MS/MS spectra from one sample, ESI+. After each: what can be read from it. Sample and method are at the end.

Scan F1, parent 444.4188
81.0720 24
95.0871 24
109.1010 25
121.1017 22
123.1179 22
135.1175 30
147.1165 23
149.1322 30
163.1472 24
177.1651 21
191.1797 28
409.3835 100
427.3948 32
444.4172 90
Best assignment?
Ion C30H54NO+, likely [M+NH4]+ of C30H50O; structure open. Class: Prenol lipids. (p = 0.86). Retention time: 6.7 min.
Assigned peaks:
  m/z 109.1010 C8H13+
  m/z 121.1017 C9H13+
  m/z 123.1179 C9H15+
  m/z 135.1175 C10H15+
  m/z 147.1165 C11H15+
  m/z 149.1322 C11H17+
  m/z 163.1472 C12H19+
  m/z 177.1651 C13H21+
  m/z 191.1797 C14H23+
  m/z 409.3835 C30H49+ (H2O + NH3 lost)
  m/z 427.3948 C30H51O+ (NH3 lost)
  m/z 444.4172 C30H54NO+ (precursor)

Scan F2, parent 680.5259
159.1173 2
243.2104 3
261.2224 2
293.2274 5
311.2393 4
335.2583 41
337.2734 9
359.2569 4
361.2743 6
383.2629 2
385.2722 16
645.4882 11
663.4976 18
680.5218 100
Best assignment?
diacylglycerol; DG 18:3_22:6; C43H66O5; [M+NH4]+. Chain lengths come from the fragments; sn-positions and double-bond positions are open. Retention time: 6.7 min.
Assigned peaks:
  m/z 159.1173 C12H15+
  m/z 243.2104 C18H27+
  m/z 261.2224 C18H29O+
  m/z 293.2274 C22H29+
  m/z 311.2393 C22H31O+
  m/z 335.2583 C21H35O3+
  m/z 337.2734 C21H37O3+
  m/z 359.2569 C23H35O3+
  m/z 361.2743 C23H37O3+
  m/z 385.2722 C25H37O3+
  m/z 645.4882 C43H65O4+ (H2O + NH3 lost)
  m/z 663.4976 C43H67O5+ (NH3 lost)
  m/z 680.5218 C43H70NO5+ (precursor)

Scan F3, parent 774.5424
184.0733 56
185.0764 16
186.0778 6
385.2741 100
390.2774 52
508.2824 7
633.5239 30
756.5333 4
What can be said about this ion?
The ion is C45H77NO7P+. Class: Glycerophospholipids. (p = 1.00). Retention time: 6.7 min.
Assigned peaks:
  m/z 184.0733 C5H15NO4P+
  m/z 508.2824 C27H43NO6P+
  m/z 633.5239 C43H69O3+
  m/z 756.5333 C45H75NO6P+ (H2O lost)

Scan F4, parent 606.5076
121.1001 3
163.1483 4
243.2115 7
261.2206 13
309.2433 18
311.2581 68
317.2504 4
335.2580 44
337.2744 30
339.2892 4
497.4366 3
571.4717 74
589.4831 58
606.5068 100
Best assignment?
diacylglycerol; DG 34:4; C37H64O5; [M+NH4]+. Only the total of carbons and double bonds is known. Retention time: 6.7 min.
Assigned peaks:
  m/z 163.1483 C12H19+
  m/z 243.2115 C18H27+
  m/z 261.2206 C18H29O+
  m/z 309.2433 C19H33O3+
  m/z 311.2581 C19H35O3+
  m/z 335.2580 C21H35O3+
  m/z 337.2744 C21H37O3+
  m/z 339.2892 C21H39O3+
  m/z 497.4366 C34H57O2+
  m/z 571.4717 C37H63O4+ (H2O + NH3 lost)
  m/z 589.4831 C37H65O5+ (NH3 lost)
  m/z 606.5068 C37H68NO5+ (precursor)

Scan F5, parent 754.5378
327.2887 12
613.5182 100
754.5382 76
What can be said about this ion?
The ion is C42H77NO8P+. Class: Glycerophospholipids. (p = 1.00). Retention time: 6.8 min.
Assigned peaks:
  m/z 327.2887 C20H39O3+
  m/z 613.5182 C40H69O4+
  m/z 754.5382 C42H77NO8P+ (precursor)

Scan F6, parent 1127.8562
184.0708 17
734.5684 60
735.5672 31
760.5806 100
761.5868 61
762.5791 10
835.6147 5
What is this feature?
Unassigned. Retention time: 6.8 min.

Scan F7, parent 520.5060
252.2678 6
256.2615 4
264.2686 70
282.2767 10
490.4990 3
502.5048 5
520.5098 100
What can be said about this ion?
The ion is C34H66NO2+. Class: Sphingolipids. (p = 1.00). Retention time: 6.8 min.
Assigned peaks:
  m/z 252.2678 C17H34N+
  m/z 264.2686 C18H34N+
  m/z 490.4990 C33H64NO+ (CH2O lost)
  m/z 520.5098 C34H66NO2+ (precursor)

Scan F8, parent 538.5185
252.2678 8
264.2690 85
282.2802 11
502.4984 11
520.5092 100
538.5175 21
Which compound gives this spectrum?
[M+H]+ of Cer 18:1;O2/16:0, C34H67NO3 (rule-based lipid annotation). Retention time: 6.8 min.
Assigned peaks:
  m/z 252.2678 C17H34N+
  m/z 264.2690 C18H34N+
  m/z 282.2802 C18H36NO+
  m/z 502.4984 C34H64NO+ (2 H2O lost)
  m/z 520.5092 C34H66NO2+ (H2O lost)
  m/z 538.5175 C34H68NO3+ (precursor)

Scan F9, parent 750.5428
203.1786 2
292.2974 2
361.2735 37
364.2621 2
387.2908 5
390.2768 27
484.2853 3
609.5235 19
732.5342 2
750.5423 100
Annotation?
Ion C43H77NO7P+, likely [M+H]+ of C43H76NO7P; structure open. Class: Glycerophospholipids. (p = 0.99). Retention time: 6.8 min.
Assigned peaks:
  m/z 203.1786 C15H23+
  m/z 361.2735 C23H37O3+
  m/z 387.2908 C25H39O3+
  m/z 390.2768 C20H41NO4P+
  m/z 484.2853 C25H43NO6P+
  m/z 732.5342 C43H75NO6P+ (H2O lost)
  m/z 750.5423 C43H77NO7P+ (precursor)

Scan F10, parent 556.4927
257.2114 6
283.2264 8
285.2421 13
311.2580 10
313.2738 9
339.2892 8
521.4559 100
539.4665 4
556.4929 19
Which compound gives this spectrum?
Ion C33H66NO5+, likely [M+NH4]+ of C33H62O5; structure open. Class: Glycerolipids. (p = 1.00). Retention time: 6.9 min.
Assigned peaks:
  m/z 257.2114 C15H29O3+
  m/z 283.2264 C17H31O3+
  m/z 285.2421 C17H33O3+
  m/z 311.2580 C19H35O3+
  m/z 313.2738 C19H37O3+
  m/z 339.2892 C21H39O3+
  m/z 521.4559 C33H61O4+ (H2O + NH3 lost)
  m/z 539.4665 C33H63O5+ (NH3 lost)
  m/z 556.4929 C33H66NO5+ (precursor)

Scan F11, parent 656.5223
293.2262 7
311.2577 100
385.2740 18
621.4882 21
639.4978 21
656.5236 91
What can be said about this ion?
Head-group and chain ions give diacylglycerol: DG 16:1_22:6, C41H66O5, [M+NH4]+. Double-bond positions are not determined. Retention time: 7.0 min.
Assigned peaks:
  m/z 293.2262 C22H29+
  m/z 311.2577 C19H35O3+
  m/z 385.2740 C25H37O3+
  m/z 621.4882 C41H65O4+ (H2O + NH3 lost)
  m/z 639.4978 C41H67O5+ (NH3 lost)
  m/z 656.5236 C41H70NO5+ (precursor)

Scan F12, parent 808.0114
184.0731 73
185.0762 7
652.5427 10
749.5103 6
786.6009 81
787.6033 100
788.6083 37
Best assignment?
Not annotated. Retention time: 7.0 min.

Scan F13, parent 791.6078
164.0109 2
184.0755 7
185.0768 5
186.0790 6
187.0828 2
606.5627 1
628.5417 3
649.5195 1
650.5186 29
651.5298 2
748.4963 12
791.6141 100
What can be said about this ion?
No confident match or formula. Retention time: 7.0 min.

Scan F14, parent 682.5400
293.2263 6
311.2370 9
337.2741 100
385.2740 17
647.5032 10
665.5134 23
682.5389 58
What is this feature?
Fragments are those of a diacylglycerol. Mass fits DG 18:2_22:6, C43H68O5, as [M+NH4]+. Retention time: 7.1 min.
Assigned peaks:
  m/z 293.2263 C22H29+
  m/z 311.2370 C22H31O+
  m/z 337.2741 C21H37O3+
  m/z 385.2740 C25H37O3+
  m/z 647.5032 C43H67O4+ (H2O + NH3 lost)
  m/z 665.5134 C43H69O5+ (NH3 lost)
  m/z 682.5389 C43H72NO5+ (precursor)

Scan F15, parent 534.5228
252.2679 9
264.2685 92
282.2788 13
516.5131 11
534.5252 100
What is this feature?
The ion is C35H68NO2+. Class: Sphingolipids. (p = 1.00). Retention time: 7.1 min.
Assigned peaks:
  m/z 252.2679 C17H34N+
  m/z 264.2685 C18H34N+
  m/z 282.2788 C18H36NO+
  m/z 516.5131 C35H66NO+ (H2O lost)
  m/z 534.5252 C35H68NO2+ (precursor)

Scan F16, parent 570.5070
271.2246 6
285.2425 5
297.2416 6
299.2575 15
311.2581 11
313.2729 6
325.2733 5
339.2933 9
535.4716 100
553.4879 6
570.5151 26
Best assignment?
Ion C34H68NO5+, likely [M+NH4]+ of C34H64O5; structure open. Class: Glycerolipids. (p = 0.98). Retention time: 7.2 min.
Assigned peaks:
  m/z 285.2425 C17H33O3+
  m/z 297.2416 C18H33O3+
  m/z 299.2575 C18H35O3+
  m/z 311.2581 C19H35O3+
  m/z 313.2729 C19H37O3+
  m/z 325.2733 C20H37O3+
  m/z 535.4716 C34H63O4+ (H2O + NH3 lost)
  m/z 570.5151 C34H68NO5+ (precursor)

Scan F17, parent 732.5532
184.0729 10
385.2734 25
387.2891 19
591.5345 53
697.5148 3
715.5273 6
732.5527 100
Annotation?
The ion is C40H79NO8P+. Class: Glycerophospholipids. (p = 0.94). Retention time: 7.2 min.
Assigned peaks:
  m/z 184.0729 C5H15NO4P+
  m/z 387.2891 C25H39O3+
  m/z 591.5345 C38H71O4+
  m/z 697.5148 C40H74O7P+ (H2O + NH3 lost)
  m/z 715.5273 C40H76O8P+ (NH3 lost)
  m/z 732.5527 C40H79NO8P+ (precursor)

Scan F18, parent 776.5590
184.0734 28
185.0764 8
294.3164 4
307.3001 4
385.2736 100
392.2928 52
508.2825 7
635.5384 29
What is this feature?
The ion is C45H79NO7P+. Class: Glycerophospholipids. (p = 1.00). Retention time: 7.2 min.
Assigned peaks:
  m/z 184.0734 C5H15NO4P+
  m/z 294.3164 C20H40N+
  m/z 307.3001 C21H39O+
  m/z 508.2825 C27H43NO6P+

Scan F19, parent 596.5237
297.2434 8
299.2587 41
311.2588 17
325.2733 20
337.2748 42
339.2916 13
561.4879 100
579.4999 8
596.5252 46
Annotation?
[M+NH4]+ of DG 33:2, C36H66O5 (rule-based lipid annotation). Retention time: 7.3 min.
Assigned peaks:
  m/z 297.2434 C18H33O3+
  m/z 299.2587 C18H35O3+
  m/z 311.2588 C19H35O3+
  m/z 325.2733 C20H37O3+
  m/z 337.2748 C21H37O3+
  m/z 339.2916 C21H39O3+
  m/z 561.4879 C36H65O4+ (H2O + NH3 lost)
  m/z 579.4999 C36H67O5+ (NH3 lost)
  m/z 596.5252 C36H70NO5+ (precursor)

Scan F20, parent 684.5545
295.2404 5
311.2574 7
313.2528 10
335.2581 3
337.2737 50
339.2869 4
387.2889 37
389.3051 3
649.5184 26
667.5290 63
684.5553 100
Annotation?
Lipid: DG 18:2_22:5 (C43H70O5, [M+NH4]+). Chain lengths come from the fragments; sn-positions and double-bond positions are open. Retention time: 7.3 min.
Assigned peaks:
  m/z 295.2404 C22H31+
  m/z 311.2574 C19H35O3+
  m/z 313.2528 C22H33O+
  m/z 335.2581 C21H35O3+
  m/z 337.2737 C21H37O3+
  m/z 387.2889 C25H39O3+
  m/z 389.3051 C25H41O3+
  m/z 649.5184 C43H69O4+ (H2O + NH3 lost)
  m/z 667.5290 C43H71O5+ (NH3 lost)
  m/z 684.5553 C43H74NO5+ (precursor)

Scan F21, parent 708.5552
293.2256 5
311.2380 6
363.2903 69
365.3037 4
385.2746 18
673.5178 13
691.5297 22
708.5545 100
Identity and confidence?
Level 3: DG 20:3_22:6 | C45H70O5 | [M+NH4]+. Retention time: 7.3 min.
Assigned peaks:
  m/z 293.2256 C22H29+
  m/z 311.2380 C22H31O+
  m/z 363.2903 C23H39O3+
  m/z 365.3037 C23H41O3+
  m/z 385.2746 C25H37O3+
  m/z 673.5178 C45H69O4+ (H2O + NH3 lost)
  m/z 691.5297 C45H71O5+ (NH3 lost)
  m/z 708.5545 C45H74NO5+ (precursor)

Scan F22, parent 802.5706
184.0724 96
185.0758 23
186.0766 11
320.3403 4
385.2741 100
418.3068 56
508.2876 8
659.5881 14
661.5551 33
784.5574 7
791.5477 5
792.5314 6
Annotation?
The ion is C47H81NO7P+. Class: Glycerophospholipids. (p = 0.99). Retention time: 7.3 min.
Assigned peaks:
  m/z 184.0724 C5H15NO4P+
  m/z 418.3068 C22H45NO4P+
  m/z 661.5551 C45H73O3+

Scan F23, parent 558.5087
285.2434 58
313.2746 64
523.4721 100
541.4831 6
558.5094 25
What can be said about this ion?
Level 3: DG 14:0_16:0 | C33H64O5 | [M+NH4]+. Retention time: 7.3 min.
Assigned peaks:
  m/z 285.2434 C17H33O3+
  m/z 313.2746 C19H37O3+
  m/z 523.4721 C33H63O4+ (H2O + NH3 lost)
  m/z 541.4831 C33H65O5+ (NH3 lost)
  m/z 558.5094 C33H68NO5+ (precursor)

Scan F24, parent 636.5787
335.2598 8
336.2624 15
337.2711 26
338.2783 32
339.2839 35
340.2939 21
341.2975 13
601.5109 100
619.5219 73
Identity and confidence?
Unassigned. Retention time: 7.3 min.

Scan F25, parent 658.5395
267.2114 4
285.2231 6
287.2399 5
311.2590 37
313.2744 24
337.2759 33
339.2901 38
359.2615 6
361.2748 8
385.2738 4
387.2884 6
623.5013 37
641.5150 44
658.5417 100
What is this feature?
[M+NH4]+ of DG 38:6, C41H68O5 (rule-based lipid annotation). Sum composition; the individual chains are not resolved. Retention time: 7.3 min.
Assigned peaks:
  m/z 267.2114 C20H27+
  m/z 285.2231 C20H29O+
  m/z 311.2590 C19H35O3+
  m/z 313.2744 C19H37O3+
  m/z 337.2759 C21H37O3+
  m/z 339.2901 C21H39O3+
  m/z 359.2615 C26H33N+•
  m/z 361.2748 C23H37O3+
  m/z 385.2738 C25H37O3+
  m/z 387.2884 C25H39O3+
  m/z 623.5013 C41H67O4+ (H2O + NH3 lost)
  m/z 641.5150 C41H69O5+ (NH3 lost)
  m/z 658.5417 C41H72NO5+ (precursor)

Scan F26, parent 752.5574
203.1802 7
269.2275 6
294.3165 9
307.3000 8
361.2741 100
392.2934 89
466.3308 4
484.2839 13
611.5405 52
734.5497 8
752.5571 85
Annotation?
[M+H]+ of PE O-38:5, C43H78NO7P. (p = 0.99). Retention time: 7.3 min.
Assigned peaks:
  m/z 203.1802 C15H23+
  m/z 269.2275 C20H29+
  m/z 294.3165 C20H40N+
  m/z 307.3000 C21H39O+
  m/z 361.2741 C23H37O3+
  m/z 466.3308 C23H49NO6P+
  m/z 484.2839 C25H43NO6P+
  m/z 611.5405 C41H71O3+
  m/z 734.5497 C43H77NO6P+ (H2O lost)
  m/z 752.5571 C43H79NO7P+ (precursor)

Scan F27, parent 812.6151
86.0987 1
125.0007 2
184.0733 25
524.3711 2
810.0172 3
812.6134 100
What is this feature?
Level 3: PC 38:3 | C46H86NO8P | [M+H]+. Sum composition; the individual chains are not resolved. Retention time: 7.3 min.
Assigned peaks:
  m/z 125.0007 C2H6O4P+
  m/z 184.0733 C5H15NO4P+
  m/z 524.3711 C26H55NO7P+
  m/z 812.6134 C46H87NO8P+ (precursor)

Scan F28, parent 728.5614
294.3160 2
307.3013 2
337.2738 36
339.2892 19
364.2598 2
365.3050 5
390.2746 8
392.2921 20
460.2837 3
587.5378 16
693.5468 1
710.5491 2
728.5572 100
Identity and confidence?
[M+H]+ of PE O-36:3, C41H78NO7P. (p = 0.96). Retention time: 7.3 min.
Assigned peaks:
  m/z 294.3160 C20H40N+
  m/z 307.3013 C21H39O+
  m/z 337.2738 C21H37O3+
  m/z 339.2892 C21H39O3+
  m/z 364.2598 C18H39NO4P+
  m/z 365.3050 C23H41O3+
  m/z 390.2746 C20H41NO4P+
  m/z 392.2921 C20H43NO4P+
  m/z 460.2837 C23H43NO6P+
  m/z 587.5378 C39H71O3+
  m/z 710.5491 C41H77NO6P+ (H2O lost)
  m/z 728.5572 C41H79NO7P+ (precursor)

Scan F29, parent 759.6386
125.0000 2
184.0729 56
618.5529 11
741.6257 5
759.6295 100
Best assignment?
Lipid: SM 38:1;O2 (C43H87N2O6P, [M+H]+). Sum composition; the individual chains are not resolved. Retention time: 7.4 min.
Assigned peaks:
  m/z 125.0000 C2H6O4P+
  m/z 184.0729 C5H15NO4P+
  m/z 741.6257 C43H86N2O5P+ (H2O lost)
  m/z 759.6295 C43H88N2O6P+ (precursor)

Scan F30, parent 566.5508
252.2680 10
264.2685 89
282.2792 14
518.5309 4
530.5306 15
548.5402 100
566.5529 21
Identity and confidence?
Fragments are those of a ceramide. Mass fits Cer 18:1;O2/18:0, C36H71NO3, as [M+H]+. Double-bond positions are not determined. Retention time: 7.4 min.
Assigned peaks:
  m/z 252.2680 C17H34N+
  m/z 264.2685 C18H34N+
  m/z 282.2792 C18H36NO+
  m/z 518.5309 C35H68NO+ (CH4O2 lost)
  m/z 530.5306 C36H68NO+ (2 H2O lost)
  m/z 548.5402 C36H70NO2+ (H2O lost)
  m/z 566.5529 C36H72NO3+ (precursor)

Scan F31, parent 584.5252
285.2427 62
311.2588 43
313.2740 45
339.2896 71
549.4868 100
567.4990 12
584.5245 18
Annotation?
diacylglycerol; DG 32:1; C35H66O5; [M+NH4]+. Retention time: 7.4 min.
Assigned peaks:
  m/z 285.2427 C17H33O3+
  m/z 311.2588 C19H35O3+
  m/z 313.2740 C19H37O3+
  m/z 339.2896 C21H39O3+
  m/z 549.4868 C35H65O4+ (H2O + NH3 lost)
  m/z 567.4990 C35H67O5+ (NH3 lost)
  m/z 584.5245 C35H70NO5+ (precursor)

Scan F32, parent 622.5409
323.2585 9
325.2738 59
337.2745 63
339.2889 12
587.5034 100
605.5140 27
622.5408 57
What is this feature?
Head-group and chain ions give diacylglycerol: DG 17:1_18:2, C38H68O5, [M+NH4]+. Retention time: 7.4 min.
Assigned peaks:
  m/z 323.2585 C20H35O3+
  m/z 325.2738 C20H37O3+
  m/z 337.2745 C21H37O3+
  m/z 339.2889 C21H39O3+
  m/z 587.5034 C38H67O4+ (H2O + NH3 lost)
  m/z 605.5140 C38H69O5+ (NH3 lost)
  m/z 622.5408 C38H72NO5+ (precursor)

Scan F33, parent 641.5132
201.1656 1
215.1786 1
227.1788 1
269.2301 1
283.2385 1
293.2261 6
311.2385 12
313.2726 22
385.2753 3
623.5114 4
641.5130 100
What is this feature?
Ion C41H69O5+, likely [M+H]+ of C41H68O5; structure open. Class: Glycerolipids. (p = 1.00). Retention time: 7.4 min.
Assigned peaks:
  m/z 215.1786 C16H23+
  m/z 227.1788 C17H23+
  m/z 293.2261 C22H29+
  m/z 311.2385 C22H31O+
  m/z 313.2726 C19H37O3+
  m/z 385.2753 C25H37O3+
  m/z 641.5130 C41H69O5+ (precursor)

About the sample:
Study design: Mice fed a 5% ethanol diet for 10 days were injected with adenovirus expressing shRNA against Bmal1 or a control shRNA (Lacz) to test how Bmal1 knockdown affects liver metabolism. Liver tissue from each group was pooled. Pooled plasma, lipid standards and pooled experiment samples served as QC and standards.
Run type: pooled QC
Method: positive mode
Dataset: Metabolomics Workbench ST000674 - GNPS - Bmal1-ethanol based diet and liver injury
